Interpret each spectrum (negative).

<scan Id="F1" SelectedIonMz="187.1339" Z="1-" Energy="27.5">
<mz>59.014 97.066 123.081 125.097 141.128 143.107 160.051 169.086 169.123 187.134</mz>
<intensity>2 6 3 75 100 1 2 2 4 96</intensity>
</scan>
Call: Ion formula C10H19O3-; adduct and structure open.
Fragment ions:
- 97.066: C6H9O- loss of C4H10O2
- 125.097: C8H13O- loss of C2H6O2
- 141.128: C9H17O- loss of CH2O2
- 187.134: precursor

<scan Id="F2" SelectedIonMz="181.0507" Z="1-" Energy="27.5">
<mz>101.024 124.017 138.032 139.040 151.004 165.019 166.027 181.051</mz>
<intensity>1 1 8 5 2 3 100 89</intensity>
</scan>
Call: C9H9O4-; most likely C9H10O4 as [M-H]-. No structure assigned. Likely class: Organooxygen compounds.
Fragment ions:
- 139.040: C7H7O3- loss of C2H2O
- 166.027: C8H6O4-•
- 181.051: precursor
Possible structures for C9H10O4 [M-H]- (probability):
- COc1cc(O)cc(O)c1C(C)=O: 27%
- 4-O-Methylphloracetophenone, COc1cc(O)c(C(C)=O)c(O)c1: 7%
- not listed: 66%

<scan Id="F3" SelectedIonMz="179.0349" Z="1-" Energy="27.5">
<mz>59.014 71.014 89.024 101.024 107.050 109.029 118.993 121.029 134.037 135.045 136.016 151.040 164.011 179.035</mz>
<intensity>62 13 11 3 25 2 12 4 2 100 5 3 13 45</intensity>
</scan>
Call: Ion formula C9H7O4-; adduct and structure open.
Fragment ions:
- 59.014: C2H3O2-
- 71.014: C3H3O2-
- 107.050: C7H7O- loss of C2O3
- 135.045: C8H7O2- loss of CO2
- 179.035: precursor

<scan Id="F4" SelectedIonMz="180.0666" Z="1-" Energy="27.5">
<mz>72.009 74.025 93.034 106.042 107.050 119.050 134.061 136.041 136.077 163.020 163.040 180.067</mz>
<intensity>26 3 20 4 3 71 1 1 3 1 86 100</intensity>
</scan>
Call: Putatively Tyrosine (C9H11NO3, [M-H]-): NC(Cc1ccc(O)cc1)C(=O)O. Belongs to Carboxylic acids and derivatives.
Fragment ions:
- 72.009: C2H2NO2-
- 74.025: C2H4NO2- glycinate
- 93.034: C6H5O- from *c1ccc(O)cc1
- 107.050: C7H7O- from *Cc1ccc(O)cc1
- 119.050: C8H7O- loss of CH3NO2
- 134.061: C8H8NO- loss of CH2O2
- 136.077: C8H10NO- loss of CO2
- 163.040: C9H7O3- loss of NH3
- 180.067: precursor

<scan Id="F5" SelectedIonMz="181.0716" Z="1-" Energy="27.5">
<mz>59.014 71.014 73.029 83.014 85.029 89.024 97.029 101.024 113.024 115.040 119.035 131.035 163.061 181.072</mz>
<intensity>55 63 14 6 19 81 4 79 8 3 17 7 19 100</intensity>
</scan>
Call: [M-H]- of C6H14O6. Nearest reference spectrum Mannitol, OCC(O)C(O)C(O)C(O)CO; the fit is partial, so an isomer is as likely. (Organic oxygen compounds > Organooxygen compounds).
Fragment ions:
- 59.014: C2H3O2-
- 71.014: C3H3O2-
- 73.029: C3H5O2-
- 83.014: C4H3O2- loss of C2H10O4
- 85.029: C4H5O2- loss of C2H8O4
- 89.024: C3H5O3- loss of C3H8O3
- 97.029: C5H5O2- loss of CH8O4
- 101.024: C4H5O3- loss of C2H8O3
- 113.024: C5H5O3- loss of CH8O3
- 115.040: C5H7O3- loss of CH6O3
- 119.035: C4H7O4- loss of C2H6O2
- 131.035: C5H7O4- loss of CH6O2
- 163.061: C6H11O5- loss of H2O
- 181.072: precursor

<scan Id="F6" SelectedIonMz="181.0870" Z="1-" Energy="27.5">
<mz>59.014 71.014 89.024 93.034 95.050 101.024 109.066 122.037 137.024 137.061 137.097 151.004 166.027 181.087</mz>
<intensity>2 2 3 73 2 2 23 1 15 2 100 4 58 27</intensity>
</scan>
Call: C10H13O3-; most likely C10H14O3 as [M-H]-. No structure assigned.
Fragment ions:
- 93.034: C6H5O- loss of C4H8O2
- 109.066: C7H9O- loss of C3H4O2
- 137.024: C7H5O3- loss of C3H8
- 137.097: C9H13O- loss of CO2
- 181.087: precursor

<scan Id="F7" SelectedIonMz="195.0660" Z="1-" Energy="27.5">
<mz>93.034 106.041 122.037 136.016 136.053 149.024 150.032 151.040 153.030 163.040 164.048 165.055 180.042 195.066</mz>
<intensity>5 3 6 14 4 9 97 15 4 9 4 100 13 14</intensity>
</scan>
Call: Ion formula C10H11O4-; adduct and structure open.
Fragment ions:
- 93.034: C6H5O-
- 136.016: C7H4O3-•
- 149.024: C8H5O3- loss of C2H6O
- 150.032: C8H6O3-•
- 151.040: C8H7O3- loss of C2H4O
- 163.040: C9H7O3- loss of CH4O
- 165.055: C9H9O3- loss of CH2O
- 180.042: C9H8O4-•
- 195.066: precursor

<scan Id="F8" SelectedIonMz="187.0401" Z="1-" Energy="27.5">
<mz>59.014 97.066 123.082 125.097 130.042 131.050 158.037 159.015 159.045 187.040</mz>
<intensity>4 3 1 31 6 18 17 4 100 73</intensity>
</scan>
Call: C11H7O3-; most likely C11H8O3 as [M-H]-. No structure assigned.
Fragment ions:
- 131.050: C9H7O- loss of C2O2
- 158.037: C10H6O2-•
- 159.045: C10H7O2- loss of CO
- 187.040: precursor

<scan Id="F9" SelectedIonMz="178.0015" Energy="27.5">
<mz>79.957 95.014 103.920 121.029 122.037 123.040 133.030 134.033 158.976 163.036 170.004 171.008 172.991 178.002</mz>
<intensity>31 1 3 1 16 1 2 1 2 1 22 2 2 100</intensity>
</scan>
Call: No confident match or formula.

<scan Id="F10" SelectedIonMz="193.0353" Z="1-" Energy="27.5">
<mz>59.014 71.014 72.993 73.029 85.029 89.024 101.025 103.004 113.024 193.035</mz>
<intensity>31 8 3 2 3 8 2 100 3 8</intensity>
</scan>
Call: Tentative: sorbosonic acid (C6H10O7, [M-H]-), O=C(O)C(=O)C(O)C(O)C(O)CO, or a close isomer. Class: Organic oxygen compounds > Organooxygen compounds.
Fragment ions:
- 59.014: C2H3O2-
- 71.014: C3H3O2-
- 85.029: C4H5O2-
- 89.024: C3H5O3-
- 103.004: C3H3O4- loss of C3H6O3
- 193.035: precursor

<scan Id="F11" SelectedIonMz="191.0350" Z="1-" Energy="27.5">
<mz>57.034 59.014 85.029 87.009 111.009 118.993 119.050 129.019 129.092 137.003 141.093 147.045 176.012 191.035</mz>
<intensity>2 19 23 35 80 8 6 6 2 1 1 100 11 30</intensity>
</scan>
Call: C10H7O4-; most likely C10H8O4 as [M-H]-. No structure assigned.
Fragment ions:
- 59.014: C2H3O2-
- 87.009: C3H3O3-
- 111.009: C5H3O3- loss of C5H4O
- 119.050: C8H7O- loss of C2O3
- 147.045: C9H7O2- loss of CO2
- 191.035: precursor
Possible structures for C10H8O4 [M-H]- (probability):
- Noreugenin, Cc1cc(=O)c2c(O)cc(O)cc2o1: 12%
- 5,7-dihydroxy-4-methylcoumarin, Cc1cc(=O)oc2cc(O)cc(O)c12: 8%
- 1H-2-benzopyran-1-one, 6,8-dihydroxy-3-methyl-, Cc1cc2cc(O)cc(O)c2c(=O)o1: 4%
- 5,7-dihydroxy-4-methylisochromen-1-one, Cc1coc(=O)c2cc(O)cc(O)c12: 4%
- 5,7-Dihydroxy-3-methylchromone, Cc1coc2cc(O)cc(O)c2c1=O: 3%
- not listed: 69%

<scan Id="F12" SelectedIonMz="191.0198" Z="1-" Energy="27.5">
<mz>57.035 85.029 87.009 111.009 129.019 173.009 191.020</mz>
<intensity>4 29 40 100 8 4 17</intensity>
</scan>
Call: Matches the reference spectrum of Citric acid. Formula C6H8O7, ion [M-H]-, structure O=C(O)CC(O)(CC(=O)O)C(=O)O. Compound class: Organic acids and derivatives > Carboxylic acids and derivatives.
Fragment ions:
- 57.035: C3H5O-
- 85.029: C4H5O2-
- 87.009: C3H3O3-
- 111.009: C5H3O3- loss of CH4O4
- 129.019: C5H5O4- loss of CH2O3
- 173.009: C6H5O6- loss of H2O
- 191.020: precursor

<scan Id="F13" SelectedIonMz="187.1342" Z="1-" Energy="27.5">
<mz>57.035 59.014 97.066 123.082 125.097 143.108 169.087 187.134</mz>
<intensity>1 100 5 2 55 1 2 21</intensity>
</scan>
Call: Ion formula C10H19O3-; adduct and structure open.
Fragment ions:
- 59.014: C2H3O2-
- 97.066: C6H9O- loss of C4H10O2
- 125.097: C8H13O- loss of C2H6O2
- 187.134: precursor

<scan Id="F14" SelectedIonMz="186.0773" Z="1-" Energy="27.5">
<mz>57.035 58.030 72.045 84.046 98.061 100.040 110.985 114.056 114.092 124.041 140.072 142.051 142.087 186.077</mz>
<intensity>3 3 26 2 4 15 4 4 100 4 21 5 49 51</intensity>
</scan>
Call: Ion formula C8H12NO4-; adduct and structure open.
Fragment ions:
- 72.045: C3H6NO-
- 100.040: C4H6NO2- loss of C4H6O2
- 114.092: C6H12NO- loss of C2O3
- 124.041: C6H6NO2- loss of C2H6O2
- 140.072: C7H10NO2- loss of CH2O2
- 142.051: C6H8NO3- loss of C2H4O
- 142.087: C7H12NO2- loss of CO2
- 186.077: precursor

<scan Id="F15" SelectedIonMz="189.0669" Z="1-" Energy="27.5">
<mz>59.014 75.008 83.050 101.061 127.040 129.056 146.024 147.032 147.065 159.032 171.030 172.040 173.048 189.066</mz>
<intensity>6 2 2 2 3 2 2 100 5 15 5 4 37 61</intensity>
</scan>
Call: C10H9N2O2-; most likely C10H10N2O2 as [M-H]-. No structure assigned.
Fragment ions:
- 59.014: C2H3O2-
- 147.032: C8H5NO2-•
- 159.032: C9H5NO2-•
- 173.048: C10H7NO2-•
- 189.066: precursor

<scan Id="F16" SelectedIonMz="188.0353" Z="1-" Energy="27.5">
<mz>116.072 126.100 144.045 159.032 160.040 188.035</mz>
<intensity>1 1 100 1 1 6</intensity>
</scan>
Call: C10H6NO3-; most likely C10H7NO3 as [M-H]-. No structure assigned.
Fragment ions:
- 144.045: C9H6NO- loss of CO2
- 188.035: precursor
Possible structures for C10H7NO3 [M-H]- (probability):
- Kynurenic acid, O=C(O)c1cc(=O)c2ccccc2[nH]1: 27%
- 4-oxo-1H-quinoline-3-carboxylic acid, O=C(O)c1cnc2ccccc2c1O: 4%
- not listed: 69%

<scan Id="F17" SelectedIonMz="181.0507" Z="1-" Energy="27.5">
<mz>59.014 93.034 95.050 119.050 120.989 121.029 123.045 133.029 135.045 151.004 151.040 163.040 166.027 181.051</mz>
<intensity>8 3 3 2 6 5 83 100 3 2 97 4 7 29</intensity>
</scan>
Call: C9H9O4-; most likely C9H10O4 as [M-H]-. No structure assigned.
Fragment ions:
- 59.014: C2H3O2-
- 121.029: C7H5O2- loss of C2H4O2
- 123.045: C7H7O2- loss of C2H2O2
- 133.029: C8H5O2- loss of CH4O2
- 151.040: C8H7O3- loss of CH2O
- 181.051: precursor

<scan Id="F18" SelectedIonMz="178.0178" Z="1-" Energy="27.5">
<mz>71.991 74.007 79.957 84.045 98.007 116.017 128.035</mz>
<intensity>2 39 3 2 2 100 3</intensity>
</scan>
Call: C5H8NO4S-; most likely C5H9NO4S as [M-H]-. No structure assigned.
Fragment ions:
- 74.007: C2H4NS-
- 116.017: C4H6NOS- loss of CH2O3
Possible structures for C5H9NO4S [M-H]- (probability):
- 2-amino-3-sulfanylpentanedioic acid, NC(C(=O)O)C(S)CC(=O)O: 9%
- 2-amino-2-hydroxy-4-methylsulfanyl-3-oxobutanoic acid, CSCC(=O)C(N)(O)C(=O)O: 6%
- 2-[acetyl(sulfanyl)amino]-3-hydroxypropanoic acid, CC(=O)N(S)C(CO)C(=O)O: 5%
- N-acetyl-S-hydroxy-cysteine, CC(=O)NC(CSO)C(=O)O: 3%
- not listed: 77%

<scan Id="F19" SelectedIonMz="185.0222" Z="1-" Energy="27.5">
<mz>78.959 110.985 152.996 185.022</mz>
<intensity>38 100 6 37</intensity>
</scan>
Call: Ion formula C4H10O6P-; adduct and structure open. Likely class: Organic phosphoric acids and derivatives.
Fragment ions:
- 78.959: O3P-
- 110.985: CH4O4P- loss of C3H6O2
- 152.996: C3H6O5P- loss of CH4O
- 185.022: precursor

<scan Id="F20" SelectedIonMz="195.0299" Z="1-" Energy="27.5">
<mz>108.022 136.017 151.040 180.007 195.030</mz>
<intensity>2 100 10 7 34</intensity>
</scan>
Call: C9H7O5-; most likely C9H8O5 as [M-H]-. No structure assigned.
Fragment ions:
- 136.017: C7H4O3-•
- 151.040: C8H7O3- loss of CO2
- 195.030: precursor
Possible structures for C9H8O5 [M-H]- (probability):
- 5-Carboxyvanillin, COc1cc(C=O)cc(C(=O)O)c1O: 13%
- 2-formyl-5-hydroxy-4-methoxybenzoic acid, COc1cc(C=O)c(C(=O)O)cc1O: 4%
- not listed: 83%

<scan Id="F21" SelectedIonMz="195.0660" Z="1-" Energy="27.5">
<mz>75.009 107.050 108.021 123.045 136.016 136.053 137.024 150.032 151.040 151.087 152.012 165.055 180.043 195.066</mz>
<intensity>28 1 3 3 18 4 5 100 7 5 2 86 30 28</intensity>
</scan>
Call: Ion formula C10H11O4-; adduct and structure open.
Fragment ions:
- 75.009: C2H3O3-
- 136.016: C7H4O3-•
- 137.024: C7H5O3- loss of C3H6O
- 150.032: C8H6O3-•
- 151.040: C8H7O3- loss of C2H4O
- 165.055: C9H9O3- loss of CH2O
- 180.043: C9H8O4-•
- 195.066: precursor

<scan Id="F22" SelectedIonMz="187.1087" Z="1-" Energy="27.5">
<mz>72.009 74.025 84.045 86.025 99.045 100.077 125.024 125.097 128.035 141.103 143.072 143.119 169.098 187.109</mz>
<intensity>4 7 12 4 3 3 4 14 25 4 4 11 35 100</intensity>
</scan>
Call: Ion formula C8H15N2O3-; adduct and structure open. Likely class: Carboxylic acids and derivatives.
Fragment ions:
- 72.009: C2H2NO2-
- 74.025: C2H4NO2-
- 84.045: C4H6NO-
- 86.025: C3H4NO2-
- 99.045: C5H7O2- loss of C3H8N2O
- 100.077: C5H10NO- loss of C3H5NO2
- 128.035: C5H6NO3- loss of C3H9N
- 141.103: C7H13N2O- loss of CH2O2
- 143.072: C7H11O3- loss of CH4N2
- 143.119: C7H15N2O- loss of CO2
- 169.098: C8H13N2O2- loss of H2O
- 187.109: precursor

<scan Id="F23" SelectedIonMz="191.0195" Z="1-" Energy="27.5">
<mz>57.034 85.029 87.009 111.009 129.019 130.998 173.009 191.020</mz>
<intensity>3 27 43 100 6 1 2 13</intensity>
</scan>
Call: C6H8O7, seen as [M-H]-. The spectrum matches Citric acid, O=C(O)CC(O)(CC(=O)O)C(=O)O (MSI level 2). Class: Carboxylic acids and derivatives.
Fragment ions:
- 57.034: C3H5O-
- 85.029: C4H5O2-
- 87.009: C3H3O3-
- 111.009: C5H3O3- loss of CH4O4
- 129.019: C5H5O4- loss of CH2O3
- 130.998: C4H3O5- from *C(O)(CC(=O)O)C(=O)O
- 173.009: C6H5O6- loss of H2O
- 191.020: precursor

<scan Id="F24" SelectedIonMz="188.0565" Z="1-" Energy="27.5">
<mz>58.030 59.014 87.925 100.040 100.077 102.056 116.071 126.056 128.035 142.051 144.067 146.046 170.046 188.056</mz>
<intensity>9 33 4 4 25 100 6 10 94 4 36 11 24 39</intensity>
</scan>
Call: N-acetyl-dl-glutamic acid, C7H11NO5, [M-H]-, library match (level 2). SMILES CC(=O)NC(CCC(=O)O)C(=O)O. Class: Organic acids and derivatives / Carboxylic acids and derivatives.
Fragment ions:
- 58.030: C2H4NO-
- 59.014: C2H3O2- acetate or sugar cross-ring ion
- 100.040: C4H6NO2- loss of C3H4O3
- 100.077: C5H10NO- loss of C2O4
- 102.056: C4H8NO2- loss of C3H2O3
- 126.056: C6H8NO2- loss of CH2O3
- 128.035: C5H6NO3- from *CC(NC(C)=O)C(=O)O
- 144.067: C6H10NO3- loss of CO2
- 146.046: C5H8NO4- loss of C2H2O
- 170.046: C7H8NO4- loss of H2O
- 188.056: precursor

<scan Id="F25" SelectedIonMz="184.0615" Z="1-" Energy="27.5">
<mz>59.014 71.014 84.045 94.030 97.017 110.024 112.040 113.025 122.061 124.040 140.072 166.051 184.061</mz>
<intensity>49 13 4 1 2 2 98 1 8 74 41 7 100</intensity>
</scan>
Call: Ion formula C8H10NO4-; adduct and structure open.
Fragment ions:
- 59.014: C2H3O2-
- 71.014: C3H3O2-
- 84.045: C4H6NO-
- 112.040: C5H6NO2- loss of C3H4O2
- 122.061: C7H8NO- loss of CH2O3
- 124.040: C6H6NO2- loss of C2H4O2
- 140.072: C7H10NO2- loss of CO2
- 166.051: C8H8NO3- loss of H2O
- 184.061: precursor

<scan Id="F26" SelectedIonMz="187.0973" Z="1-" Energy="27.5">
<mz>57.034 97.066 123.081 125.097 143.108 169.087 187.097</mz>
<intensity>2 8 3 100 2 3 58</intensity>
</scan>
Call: Putatively Azelaic acid (C9H16O4, [M-H]-): O=C(O)CCCCCCCC(=O)O. Compound class: Fatty Acyls.
Fragment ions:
- 57.034: C3H5O-
- 97.066: C6H9O- loss of C3H6O3
- 123.081: C8H11O- loss of CH2O2 + H2O
- 125.097: C8H13O- loss of CH2O3
- 143.108: C8H15O2- loss of CO2
- 169.087: C9H13O3- loss of H2O
- 187.097: precursor

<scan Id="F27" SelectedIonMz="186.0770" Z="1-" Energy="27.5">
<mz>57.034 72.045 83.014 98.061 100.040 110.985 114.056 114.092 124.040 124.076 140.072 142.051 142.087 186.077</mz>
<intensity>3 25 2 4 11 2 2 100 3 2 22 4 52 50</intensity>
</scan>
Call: Ion formula C8H12NO4-; adduct and structure open.
Fragment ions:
- 72.045: C3H6NO-
- 98.061: C5H8NO- loss of C3H4O3
- 100.040: C4H6NO2- loss of C4H6O2
- 114.092: C6H12NO- loss of C2O3
- 140.072: C7H10NO2- loss of CH2O2
- 142.087: C7H12NO2- loss of CO2
- 186.077: precursor

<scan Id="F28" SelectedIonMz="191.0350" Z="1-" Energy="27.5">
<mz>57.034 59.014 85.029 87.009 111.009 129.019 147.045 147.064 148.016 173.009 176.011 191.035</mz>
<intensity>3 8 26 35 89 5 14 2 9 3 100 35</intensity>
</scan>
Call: C10H7O4-; most likely C10H8O4 as [M-H]-. No structure assigned.
Fragment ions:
- 59.014: C2H3O2-
- 87.009: C3H3O3-
- 111.009: C5H3O3- loss of C5H4O
- 147.045: C9H7O2- loss of CO2
- 191.035: precursor
Possible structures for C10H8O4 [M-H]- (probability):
- Noreugenin, Cc1cc(=O)c2c(O)cc(O)cc2o1: 12%
- 5,7-dihydroxy-4-methylcoumarin, Cc1cc(=O)oc2cc(O)cc(O)c12: 8%
- 1H-2-benzopyran-1-one, 6,8-dihydroxy-3-methyl-, Cc1cc2cc(O)cc(O)c2c(=O)o1: 4%
- 5,7-dihydroxy-4-methylisochromen-1-one, Cc1coc(=O)c2cc(O)cc(O)c12: 4%
- 5,7-Dihydroxy-3-methylchromone, Cc1coc2cc(O)cc(O)c2c1=O: 3%
- not listed: 69%

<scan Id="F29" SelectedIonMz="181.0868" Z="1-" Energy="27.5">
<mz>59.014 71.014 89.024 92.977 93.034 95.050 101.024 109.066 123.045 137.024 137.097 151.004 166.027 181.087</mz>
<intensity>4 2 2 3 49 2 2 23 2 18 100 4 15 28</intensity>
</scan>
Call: C10H13O3-; most likely C10H14O3 as [M-H]-. No structure assigned.
Fragment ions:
- 59.014: C2H3O2-
- 93.034: C6H5O- loss of C4H8O2
- 109.066: C7H9O- loss of C3H4O2
- 137.024: C7H5O3- loss of C3H8
- 137.097: C9H13O- loss of CO2
- 181.087: precursor

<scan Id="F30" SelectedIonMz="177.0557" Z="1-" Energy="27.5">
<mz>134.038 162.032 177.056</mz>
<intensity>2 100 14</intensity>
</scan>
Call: C10H9O3-; most likely C10H10O3 as [M-H]-. No structure assigned.
Fragment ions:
- 162.032: C9H6O3-•
- 177.056: precursor
Possible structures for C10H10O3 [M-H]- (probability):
- Coniferyl aldehyde, COc1cc(C=CC=O)ccc1O: 26%
- 6-hydroxy-5-methoxy-2,3-dihydroinden-1-one, COc1cc2c(cc1O)C(=O)CC2: 5%
- 3-(3-hydroxy-4-methoxyphenyl)prop-2-enal, COc1ccc(C=CC=O)cc1O: 3%
- 7-hydroxy-5-methoxy-2,3-dihydroinden-1-one, COc1cc(O)c2c(c1)CCC2=O: 3%
- not listed: 63%

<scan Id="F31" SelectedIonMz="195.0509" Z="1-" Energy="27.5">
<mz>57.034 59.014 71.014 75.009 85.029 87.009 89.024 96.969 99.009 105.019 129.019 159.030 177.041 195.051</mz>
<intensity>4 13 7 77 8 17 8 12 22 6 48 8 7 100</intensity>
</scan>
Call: Tentative: Gluconic acid (C6H12O7, [M-H]-), OC(=O)C(O)C(O)C(O)C(O)CO, or a close isomer. Belongs to Organic oxygen compounds > Organooxygen compounds.
Fragment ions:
- 57.034: C3H5O-
- 59.014: C2H3O2-
- 71.014: C3H3O2-
- 75.009: C2H3O3-
- 85.029: C4H5O2-
- 87.009: C3H3O3-
- 89.024: C3H5O3-
- 99.009: C4H3O3- loss of C2H8O4
- 129.019: C5H5O4- loss of CH6O3
- 159.030: C6H7O5- loss of 2 H2O
- 177.041: C6H9O6- loss of H2O
- 195.051: precursor

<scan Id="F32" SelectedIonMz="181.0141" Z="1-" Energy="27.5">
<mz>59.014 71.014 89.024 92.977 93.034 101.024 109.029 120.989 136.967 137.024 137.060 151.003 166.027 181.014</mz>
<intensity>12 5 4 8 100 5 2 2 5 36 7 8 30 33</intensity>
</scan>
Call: C8H5O5-; most likely C8H6O5 as [M-H]-. No structure assigned.
Fragment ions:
- 93.034: C6H5O- loss of C2O4
- 137.024: C7H5O3- loss of CO2
- 181.014: precursor
Possible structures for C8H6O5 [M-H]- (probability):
- 2-hydroxyisophthalic acid, O=C(O)c1cccc(C(=O)O)c1O: 22%
- 4-Hydroxyisophthalic acid, O=C(O)c1ccc(O)c(C(=O)O)c1: 19%
- 5-Hydroxyisophthalic acid, O=C(O)c1cc(O)cc(C(=O)O)c1: 15%
- 3-Hydroxyphthalic acid, O=C(O)c1cccc(O)c1C(=O)O: 13%
- 4-hydroxyphthalic acid, O=C(O)c1ccc(O)cc1C(=O)O: 7%
- not listed: 24%

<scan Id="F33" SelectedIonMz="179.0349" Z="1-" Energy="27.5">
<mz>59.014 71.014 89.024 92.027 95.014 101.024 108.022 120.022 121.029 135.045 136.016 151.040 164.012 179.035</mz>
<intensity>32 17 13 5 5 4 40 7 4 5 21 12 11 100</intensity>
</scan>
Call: Tentative composition C9H7O4-.
Fragment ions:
- 59.014: C2H3O2-
- 71.014: C3H3O2-
- 92.027: C6H4O-•
- 95.014: C5H3O2- loss of C4H4O2
- 108.022: C6H4O2-•
- 120.022: C7H4O2-•
- 121.029: C7H5O2- loss of C2H2O2
- 135.045: C8H7O2- loss of CO2
- 136.016: C7H4O3-•
- 151.040: C8H7O3- loss of CO
- 179.035: precursor

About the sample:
Species named by the depositors: Oryza sativa
Acquired on: Q Exactive
Dataset: Reference metabolome of Oryza sativa, several tissues, redundant spectra removed
